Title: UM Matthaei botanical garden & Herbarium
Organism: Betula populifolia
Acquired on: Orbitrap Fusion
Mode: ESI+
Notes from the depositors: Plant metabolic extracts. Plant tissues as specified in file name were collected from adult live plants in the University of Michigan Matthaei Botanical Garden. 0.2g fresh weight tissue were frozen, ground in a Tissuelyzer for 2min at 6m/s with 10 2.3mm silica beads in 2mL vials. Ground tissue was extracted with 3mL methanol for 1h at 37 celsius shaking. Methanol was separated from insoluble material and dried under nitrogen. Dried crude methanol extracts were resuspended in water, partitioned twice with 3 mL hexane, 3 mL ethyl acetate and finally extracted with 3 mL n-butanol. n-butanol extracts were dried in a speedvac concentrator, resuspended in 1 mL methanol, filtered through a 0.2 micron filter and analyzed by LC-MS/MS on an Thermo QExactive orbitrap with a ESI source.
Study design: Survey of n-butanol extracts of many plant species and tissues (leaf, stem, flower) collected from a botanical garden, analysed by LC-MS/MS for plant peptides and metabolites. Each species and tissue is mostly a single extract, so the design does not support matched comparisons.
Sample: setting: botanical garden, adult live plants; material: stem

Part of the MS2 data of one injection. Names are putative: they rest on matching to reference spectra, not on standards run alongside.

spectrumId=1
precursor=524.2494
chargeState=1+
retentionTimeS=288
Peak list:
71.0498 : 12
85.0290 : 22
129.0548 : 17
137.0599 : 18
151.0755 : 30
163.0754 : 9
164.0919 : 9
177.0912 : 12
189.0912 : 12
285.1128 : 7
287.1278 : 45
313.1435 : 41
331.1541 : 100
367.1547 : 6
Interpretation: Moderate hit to Icariside E4, COc1cc(C2Oc3c(OC)cc(CCCO)cc3C2CO)ccc1OC1OC(C)C(O)C(O)C1O; C26H34O10 as [M+NH4]+. The formula is firmer than the structure.
Peak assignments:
  71.0498 C4H7O+
  85.0290 C4H5O2+
  129.0548 C6H9O3+
  137.0599 C8H9O2+
  151.0755 C9H11O2+
  163.0754 C10H11O2+
  164.0919 C6H14NO4+
  177.0912 C11H13O2+
  287.1278 C17H19O4+
  313.1435 C19H21O4+
  331.1541 C19H23O5+

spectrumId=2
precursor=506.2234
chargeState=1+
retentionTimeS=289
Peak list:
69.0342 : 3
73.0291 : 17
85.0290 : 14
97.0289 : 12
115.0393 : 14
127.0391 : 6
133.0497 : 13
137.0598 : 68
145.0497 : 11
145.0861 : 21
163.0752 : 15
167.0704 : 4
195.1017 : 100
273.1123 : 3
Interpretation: Likely formula C22H32O12 ([M+NH4]+, ion C22H36NO12+). Estimated probability 0.95.
Peak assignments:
  73.0291 C3H5O2+
  85.0290 C4H5O2+
  97.0289 C5H5O2+
  115.0393 C5H7O3+
  127.0391 C6H7O3+
  133.0497 C5H9O4+
  137.0598 C8H9O2+
  145.0497 C6H9O4+
  145.0861 C7H13O3+
  163.0752 C10H11O2+
  167.0704 C9H11O3+
  195.1017 C11H15O3+

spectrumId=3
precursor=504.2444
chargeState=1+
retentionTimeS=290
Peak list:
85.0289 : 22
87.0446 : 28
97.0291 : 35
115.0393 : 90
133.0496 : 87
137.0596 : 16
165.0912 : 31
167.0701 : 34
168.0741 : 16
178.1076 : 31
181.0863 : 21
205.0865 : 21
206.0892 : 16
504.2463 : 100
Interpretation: The ion is C23H38NO11+. Estimated probability 0.98.
Peak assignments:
  85.0289 C4H5O2+
  87.0446 C4H7O2+
  97.0291 C5H5O2+
  115.0393 C5H7O3+
  133.0496 C5H9O4+
  137.0596 C8H9O2+
  165.0912 C10H13O2+
  167.0701 C9H11O3+
  178.1076 C7H16NO4+
  181.0863 C10H13O3+
  205.0865 C12H13O3+
  504.2463 C23H38NO11+ precursor

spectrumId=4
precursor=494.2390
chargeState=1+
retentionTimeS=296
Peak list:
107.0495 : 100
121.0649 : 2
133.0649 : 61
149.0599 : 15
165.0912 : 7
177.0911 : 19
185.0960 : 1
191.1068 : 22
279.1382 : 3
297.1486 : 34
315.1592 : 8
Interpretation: Level 2: 1,7-bis(4-hydroxyphenyl)-5-[(2R,3R,4S,5S,6R)-3,4,5-trihydroxy-6-(hydroxymethyl)oxan-2-yl]oxyheptan-3-one | C25H32O9 | [M+NH4]+ | O=C(CCc1ccc(O)cc1)CC(CCc1ccc(O)cc1)OC1OC(CO)C(O)C(O)C1O No standard was run, so an isomer is possible.
Peak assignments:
  107.0495 C7H7O+
  121.0649 C8H9O+
  133.0649 C9H9O+
  149.0599 C9H9O2+
  165.0912 C10H13O2+
  177.0911 C11H13O2+
  191.1068 C12H15O2+
  297.1486 C19H21O3+
  315.1592 C19H23O4+

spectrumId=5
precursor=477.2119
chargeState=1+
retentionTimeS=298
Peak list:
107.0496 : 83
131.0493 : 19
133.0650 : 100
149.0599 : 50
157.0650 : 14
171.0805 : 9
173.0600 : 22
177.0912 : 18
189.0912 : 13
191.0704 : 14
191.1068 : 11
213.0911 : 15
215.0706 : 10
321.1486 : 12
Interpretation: Likely formula C25H32O9 ([M+H]+, ion C25H33O9+). Estimated probability 0.97.
Peak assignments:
  107.0496 C7H7O+
  131.0493 C9H7O+
  133.0650 C9H9O+
  149.0599 C9H9O2+
  157.0650 C11H9O+
  171.0805 C12H11O+
  173.0600 C11H9O2+
  177.0912 C11H13O2+
  189.0912 C12H13O2+
  191.0704 C11H11O3+
  191.1068 C12H15O2+
  213.0911 C14H13O2+
  215.0706 C13H11O3+

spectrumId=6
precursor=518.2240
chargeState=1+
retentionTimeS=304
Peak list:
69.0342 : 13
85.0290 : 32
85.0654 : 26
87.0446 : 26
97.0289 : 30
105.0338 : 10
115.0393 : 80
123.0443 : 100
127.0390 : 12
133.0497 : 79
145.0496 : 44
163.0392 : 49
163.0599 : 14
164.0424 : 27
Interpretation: Likely formula C23H32O12 ([M+NH4]+, ion C23H36NO12+). Estimated probability 0.95.
Peak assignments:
  69.0342 C4H5O+
  85.0290 C4H5O2+
  85.0654 C5H9O+
  87.0446 C4H7O2+
  97.0289 C5H5O2+
  105.0338 C7H5O+
  115.0393 C5H7O3+
  123.0443 C7H7O2+
  127.0390 C6H7O3+
  133.0497 C5H9O4+
  145.0496 C6H9O4+
  163.0392 C9H7O3+
  163.0599 C6H11O5+

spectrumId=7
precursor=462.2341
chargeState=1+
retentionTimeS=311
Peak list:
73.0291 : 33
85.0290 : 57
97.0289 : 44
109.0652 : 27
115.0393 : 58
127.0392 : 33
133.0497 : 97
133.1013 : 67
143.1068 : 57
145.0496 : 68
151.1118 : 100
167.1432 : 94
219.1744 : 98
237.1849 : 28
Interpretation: The ion is C21H36NO10+. Estimated probability 0.99.
Peak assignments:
  73.0291 C3H5O2+
  85.0290 C4H5O2+
  97.0289 C5H5O2+
  109.0652 C7H9O+
  115.0393 C5H7O3+
  127.0392 C6H7O3+
  133.0497 C5H9O4+
  133.1013 C10H13+
  143.1068 C8H15O2+
  145.0496 C6H9O4+
  151.1118 C10H15O+
  167.1432 C11H19O+
  219.1744 C15H23O+
  237.1849 C15H25O2+

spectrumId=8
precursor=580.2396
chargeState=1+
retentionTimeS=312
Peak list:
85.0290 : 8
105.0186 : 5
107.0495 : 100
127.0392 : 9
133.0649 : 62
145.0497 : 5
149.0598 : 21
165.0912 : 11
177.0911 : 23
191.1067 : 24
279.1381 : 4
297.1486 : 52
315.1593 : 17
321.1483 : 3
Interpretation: Likely formula C28H34O12 ([M+NH4]+, ion C28H38NO12+). Estimated probability 0.99.
Candidates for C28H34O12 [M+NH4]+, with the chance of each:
  0.20 O=C(O)CC(=O)OCC1OC(OC(CCc2ccc(O)cc2)CC(=O)CCc2ccc(O)cc2)C(O)C(O)C1O (in silico)
  0.80 other
Peak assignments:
  85.0290 C4H5O2+
  105.0186 C3H5O4+
  107.0495 C7H7O+
  127.0392 C6H7O3+
  133.0649 C9H9O+
  145.0497 C6H9O4+
  149.0598 C9H9O2+
  165.0912 C10H13O2+
  177.0911 C11H13O2+
  191.1067 C12H15O2+
  297.1486 C19H21O3+
  315.1593 C19H23O4+

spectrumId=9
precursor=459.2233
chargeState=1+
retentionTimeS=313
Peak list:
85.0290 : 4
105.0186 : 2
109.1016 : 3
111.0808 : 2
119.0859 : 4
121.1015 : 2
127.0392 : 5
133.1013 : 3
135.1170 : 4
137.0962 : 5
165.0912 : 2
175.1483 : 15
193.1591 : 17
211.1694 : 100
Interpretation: The ion is C22H35O10+. Estimated probability 1.00.
Peak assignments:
  85.0290 C4H5O2+
  127.0392 C6H7O3+
  135.1170 C10H15+
  137.0962 C9H13O+
  175.1483 C13H19+
  193.1591 C13H21O+
  211.1694 C13H23O2+

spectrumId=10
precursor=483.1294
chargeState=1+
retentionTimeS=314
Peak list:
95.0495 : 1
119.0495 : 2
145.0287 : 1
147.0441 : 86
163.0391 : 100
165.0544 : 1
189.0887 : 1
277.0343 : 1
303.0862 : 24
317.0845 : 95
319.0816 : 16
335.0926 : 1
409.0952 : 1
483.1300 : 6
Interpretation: The ion is C25H23O10+. Estimated probability 1.00.
Peak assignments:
  147.0441 C9H7O2+
  163.0391 C9H7O3+
  303.0862 C16H15O6+
  319.0816 C16H15O7+
  483.1300 C25H23O10+ precursor

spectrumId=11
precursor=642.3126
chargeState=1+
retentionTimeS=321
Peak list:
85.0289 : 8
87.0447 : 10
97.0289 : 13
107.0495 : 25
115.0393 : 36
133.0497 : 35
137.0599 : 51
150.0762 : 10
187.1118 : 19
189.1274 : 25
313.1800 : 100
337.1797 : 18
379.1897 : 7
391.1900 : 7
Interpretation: Likely formula C31H44O13 ([M+NH4]+, ion C31H48NO13+). Estimated probability 0.99.
Peak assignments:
  85.0289 C4H5O2+
  87.0447 C4H7O2+
  97.0289 C5H5O2+
  107.0495 C7H7O+
  115.0393 C5H7O3+
  133.0497 C5H9O4+
  137.0599 C8H9O2+
  150.0762 C5H12NO4+
  187.1118 C13H15O+
  189.1274 C13H17O+
  313.1800 C20H25O3+
  337.1797 C22H25O3+

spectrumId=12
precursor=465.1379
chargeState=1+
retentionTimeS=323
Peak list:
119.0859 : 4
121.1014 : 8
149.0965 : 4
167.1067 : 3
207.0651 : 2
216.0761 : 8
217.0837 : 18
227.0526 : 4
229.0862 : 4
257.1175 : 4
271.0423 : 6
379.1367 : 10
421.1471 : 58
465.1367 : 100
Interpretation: Likely formula C20H26O11 ([M+Na]+, ion C20H26NaO11+). Estimated probability 0.93.
Candidates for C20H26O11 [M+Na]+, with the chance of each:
  0.18 CC=Cc1cc(OC)c(OC2OC(COC(=O)CC(=O)O)C(O)C(O)C2O)c(OC)c1 (in silico)
  0.82 other
Peak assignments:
  119.0859 C9H11+
  121.1014 C9H13+
  149.0965 C10H13O+
  167.1067 C10H15O2+
  207.0651 C11H11O4+
  216.0761 C11H13NaO3+•
  217.0837 C11H14NaO3+
  227.0526 C8H12NaO6+
  229.0862 C14H13O3+
  257.1175 C16H17O3+
  271.0423 C9H12NaO8+
  379.1367 C17H24NaO8+ (loss of C3H2O3)
  421.1471 C19H26NaO9+ (loss of CO2)
  465.1367 C20H26NaO11+ precursor

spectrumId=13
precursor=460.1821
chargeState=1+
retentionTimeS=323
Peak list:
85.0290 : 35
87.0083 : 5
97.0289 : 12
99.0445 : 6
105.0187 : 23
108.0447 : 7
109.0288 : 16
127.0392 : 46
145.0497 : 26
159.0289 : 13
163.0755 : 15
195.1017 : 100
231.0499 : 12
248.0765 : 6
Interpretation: Likely formula C20H26O11 ([M+NH4]+, ion C20H30NO11+). Estimated probability 0.99.
Candidates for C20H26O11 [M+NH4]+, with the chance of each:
  0.11 C=CCc1cc(OC)c(OC2OC(COC(=O)CC(=O)O)C(O)C(O)C2O)c(OC)c1 (in silico)
  0.89 other
Peak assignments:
  85.0290 C4H5O2+
  87.0083 C3H3O3+
  97.0289 C5H5O2+
  99.0445 C5H7O2+
  105.0187 C3H5O4+
  109.0288 C6H5O2+
  127.0392 C6H7O3+
  145.0497 C6H9O4+
  159.0289 C6H7O5+
  163.0755 C10H11O2+
  195.1017 C11H15O3+
  231.0499 C9H11O7+
  248.0765 C9H14NO7+

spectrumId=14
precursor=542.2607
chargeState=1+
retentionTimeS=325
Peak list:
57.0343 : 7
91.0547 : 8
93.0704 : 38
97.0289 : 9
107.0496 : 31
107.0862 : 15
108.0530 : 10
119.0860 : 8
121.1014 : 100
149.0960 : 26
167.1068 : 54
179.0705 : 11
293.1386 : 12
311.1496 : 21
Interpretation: Likely formula C26H36O11 ([M+NH4]+, ion C26H40NO11+). Estimated probability 0.96.
Peak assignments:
  57.0343 C3H5O+
  91.0547 C7H7+
  93.0704 C7H9+
  97.0289 C5H5O2+
  107.0496 C7H7O+
  107.0862 C8H11+
  119.0860 C9H11+
  121.1014 C9H13+
  149.0960 C10H13O+
  167.1068 C10H15O2+
  179.0705 C10H11O3+
  293.1386 C16H21O5+
  311.1496 C16H23O6+

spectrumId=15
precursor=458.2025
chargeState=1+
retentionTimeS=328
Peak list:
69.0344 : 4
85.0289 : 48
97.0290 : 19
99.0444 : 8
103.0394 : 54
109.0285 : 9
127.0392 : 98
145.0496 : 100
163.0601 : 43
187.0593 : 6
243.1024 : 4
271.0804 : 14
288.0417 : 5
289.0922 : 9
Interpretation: Likely formula C21H28O10 ([M+NH4]+, ion C21H32NO10+). Estimated probability 0.99.
Candidates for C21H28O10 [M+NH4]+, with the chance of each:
  0.11 C=CCc1ccc(OC2OC(COC(=O)CC(C)(O)CC(=O)O)C(O)C(O)C2O)cc1 (in silico)
  0.05 Longumoside B, CC(CC(=O)O)(CC(=O)O)OCC1OC(OCC=Cc2ccccc2)C(O)C(O)C1O
  0.84 other
Peak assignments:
  85.0289 C4H5O2+
  97.0290 C5H5O2+
  99.0444 C5H7O2+
  103.0394 C4H7O3+
  109.0285 C6H5O2+
  127.0392 C6H7O3+
  145.0496 C6H9O4+
  163.0601 C6H11O5+
  187.0593 C8H11O5+
  271.0804 C12H15O7+
  289.0922 C12H17O8+

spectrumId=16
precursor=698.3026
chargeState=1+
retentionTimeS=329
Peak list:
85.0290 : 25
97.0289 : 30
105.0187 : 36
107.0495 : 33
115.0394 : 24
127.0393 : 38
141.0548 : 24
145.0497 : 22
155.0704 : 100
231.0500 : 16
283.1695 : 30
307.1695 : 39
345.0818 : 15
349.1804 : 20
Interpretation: Likely formula C33H44O15 ([M+NH4]+, ion C33H48NO15+). Estimated probability 0.98.
Peak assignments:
  85.0290 C4H5O2+
  97.0289 C5H5O2+
  105.0187 C3H5O4+
  107.0495 C7H7O+
  115.0394 C5H7O3+
  127.0393 C6H7O3+
  141.0548 C7H9O3+
  145.0497 C6H9O4+
  155.0704 C8H11O3+
  231.0500 C9H11O7+
  283.1695 C19H23O2+
  307.1695 C21H23O2+
  345.0818 C14H17O10+
  349.1804 C23H25O3+

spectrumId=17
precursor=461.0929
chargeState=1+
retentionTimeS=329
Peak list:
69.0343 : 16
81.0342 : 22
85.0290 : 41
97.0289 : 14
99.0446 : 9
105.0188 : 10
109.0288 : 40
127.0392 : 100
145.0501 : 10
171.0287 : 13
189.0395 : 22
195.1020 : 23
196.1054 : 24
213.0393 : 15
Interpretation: Ion formula probably C18H21O14+. Estimated probability 0.75.
Peak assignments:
  69.0343 C4H5O+
  81.0342 C5H5O+
  85.0290 C4H5O2+
  97.0289 C5H5O2+
  99.0446 C5H7O2+
  105.0188 C3H5O4+
  109.0288 C6H5O2+
  127.0392 C6H7O3+
  145.0501 C6H9O4+
  171.0287 C7H7O5+
  189.0395 C7H9O6+
  195.1020 C11H15O3+
  213.0393 C9H9O6+

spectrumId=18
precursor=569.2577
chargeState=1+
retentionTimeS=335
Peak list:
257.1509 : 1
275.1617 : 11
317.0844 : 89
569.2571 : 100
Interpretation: The ion is C26H42NaO12+. Estimated probability 0.98.
Peak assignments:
  275.1617 C15H24NaO3+
  317.0844 C11H18NaO9+
  569.2571 C26H42NaO12+ precursor

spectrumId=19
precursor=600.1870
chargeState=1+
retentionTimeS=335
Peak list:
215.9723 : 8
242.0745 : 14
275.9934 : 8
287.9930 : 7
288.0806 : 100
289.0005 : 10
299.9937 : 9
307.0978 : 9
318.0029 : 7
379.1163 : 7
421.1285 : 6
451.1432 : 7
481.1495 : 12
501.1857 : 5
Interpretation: Unknown.

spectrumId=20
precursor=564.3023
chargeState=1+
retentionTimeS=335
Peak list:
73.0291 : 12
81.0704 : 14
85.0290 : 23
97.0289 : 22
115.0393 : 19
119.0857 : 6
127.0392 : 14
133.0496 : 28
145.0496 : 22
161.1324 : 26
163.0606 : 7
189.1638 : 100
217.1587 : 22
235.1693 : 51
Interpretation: Likely formula C26H42O12 ([M+NH4]+, ion C26H46NO12+). Estimated probability 0.96.
Peak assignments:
  73.0291 C3H5O2+
  81.0704 C6H9+
  85.0290 C4H5O2+
  97.0289 C5H5O2+
  115.0393 C5H7O3+
  119.0857 C9H11+
  127.0392 C6H7O3+
  133.0496 C5H9O4+
  145.0496 C6H9O4+
  161.1324 C12H17+
  163.0606 C6H11O5+
  189.1638 C14H21+
  217.1587 C15H21O+
  235.1693 C15H23O2+
